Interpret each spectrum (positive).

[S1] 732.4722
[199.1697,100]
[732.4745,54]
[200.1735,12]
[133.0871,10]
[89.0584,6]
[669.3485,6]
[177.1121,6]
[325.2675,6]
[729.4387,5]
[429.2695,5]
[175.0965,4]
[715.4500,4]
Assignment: C34H70NO15+; most likely C34H66O15 as [M+NH4]+. No structure assigned. Class: Carboxylic acids and derivatives. (p = 0.94). Observed at 5.7 min.
Candidates for C34H66O15 [M+NH4]+, with the chance of each: CCCCCCCCCC(=O)OCCOCCOCCOCCOCCOCCOCCOCCOCCOCCOCCOCC(=O)O: 0.52 | CCCCCCCCCC(=O)OCCOC(=O)COCCOCCOCCOCCOCCOCCOCCOCCOCCOCCO (in silico): 0.04 | other: 0.44
Peak formulas, by exact mass: 175.0965 C8H15O4+ | 199.1697 C12H23O2+ | 429.2695 C19H41O10+ | 715.4500 C34H67O15+ (NH3 lost) | 732.4745 C34H70NO15+ (precursor)

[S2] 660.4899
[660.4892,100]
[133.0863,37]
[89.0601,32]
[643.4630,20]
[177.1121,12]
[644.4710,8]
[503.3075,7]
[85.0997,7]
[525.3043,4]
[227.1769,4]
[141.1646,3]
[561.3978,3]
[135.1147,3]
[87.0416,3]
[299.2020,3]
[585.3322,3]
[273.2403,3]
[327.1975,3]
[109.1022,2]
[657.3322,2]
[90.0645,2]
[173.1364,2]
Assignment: C32H70NO12+; most likely C32H66O12 as [M+NH4]+. No structure assigned. (p = 0.93). Observed at 5.9 min.
Candidates for C32H66O12 [M+NH4]+, with the chance of each: CCCCCCCCCCOCCOCCOCCOCCOCCOCCOCCOCCOCCOCCOCCO: 0.44 | other: 0.56
Peak formulas, by exact mass: 89.0601 C4H9O2+ | 273.2403 C16H33O3+ | 503.3075 C22H47O12+ | 561.3978 C30H57O9+ (C2H13NO3 lost) | 643.4630 C32H67O12+ (NH3 lost) | 660.4892 C32H70NO12+ (precursor)

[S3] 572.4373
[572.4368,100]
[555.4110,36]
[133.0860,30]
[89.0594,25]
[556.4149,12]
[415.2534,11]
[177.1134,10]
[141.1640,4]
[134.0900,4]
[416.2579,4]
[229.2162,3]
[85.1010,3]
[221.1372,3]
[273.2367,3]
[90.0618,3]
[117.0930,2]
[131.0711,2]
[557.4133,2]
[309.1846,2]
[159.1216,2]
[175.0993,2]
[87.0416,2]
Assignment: Ion formula C28H62NO10+; adduct and structure open. (p = 0.99). Observed at 5.9 min.
Peak formulas, by exact mass: 85.1010 C6H13+ | 89.0594 C4H9O2+ | 141.1640 C10H21+ | 221.1372 C10H21O5+ | 229.2162 C14H29O2+ | 415.2534 C18H39O10+ | 555.4110 C28H59O10+ (NH3 lost) | 572.4368 C28H62NO10+ (precursor)

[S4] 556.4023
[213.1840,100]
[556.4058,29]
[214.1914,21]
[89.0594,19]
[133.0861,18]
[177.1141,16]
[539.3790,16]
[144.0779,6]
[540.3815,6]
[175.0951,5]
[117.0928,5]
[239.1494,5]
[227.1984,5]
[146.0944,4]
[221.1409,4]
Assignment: C27H58NO10+; most likely C27H54O10 as [M+NH4]+. No structure assigned. (p = 0.95). Observed at 5.9 min.
Candidates for C27H54O10 [M+NH4]+, with the chance of each: CCCCCCCCCCC(=O)OCCOCCOCCOCCOCCOCCOCCOCCO (in silico): 0.18 | other: 0.82
Peak formulas, by exact mass: 89.0594 C4H9O2+ | 175.0951 C8H15O4+ | 213.1840 C13H25O2+ | 239.1494 C10H23O6+ | 539.3790 C27H55O10+ (NH3 lost) | 556.4058 C27H58NO10+ (precursor)

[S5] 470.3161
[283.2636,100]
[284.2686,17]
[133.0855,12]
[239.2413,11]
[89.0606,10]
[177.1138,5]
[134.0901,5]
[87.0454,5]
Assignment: No annotation. Observed at 7.4 min.

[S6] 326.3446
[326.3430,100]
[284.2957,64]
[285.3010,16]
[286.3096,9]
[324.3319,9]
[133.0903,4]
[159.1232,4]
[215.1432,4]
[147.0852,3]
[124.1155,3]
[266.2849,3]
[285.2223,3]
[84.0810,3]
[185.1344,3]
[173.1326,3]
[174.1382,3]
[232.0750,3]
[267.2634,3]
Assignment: C21H44NO+; most likely C21H43NO as [M+H]+. No structure assigned. (p = 0.94). Observed at 8.4 min.
Candidates for C21H43NO [M+H]+, with the chance of each: N-propan-2-yloctadecanamide, CCCCCCCCCCCCCCCCCC(=O)NC(C)C: 0.13 | other: 0.87
Peak formulas, by exact mass: 84.0810 C5H10N+ | 266.2849 C18H36N+ (C3H8O lost) | 284.2957 C18H38NO+ (C3H6 lost) | 286.3096 C18H40NO+ (C3H4 lost) | 326.3430 C21H44NO+ (precursor)

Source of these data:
Organism: Homo sapiens
Instrument: maXis
Study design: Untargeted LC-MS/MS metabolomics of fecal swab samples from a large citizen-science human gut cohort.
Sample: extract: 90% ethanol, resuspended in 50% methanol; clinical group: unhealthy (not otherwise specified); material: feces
Project: AmericanGut3K dataset
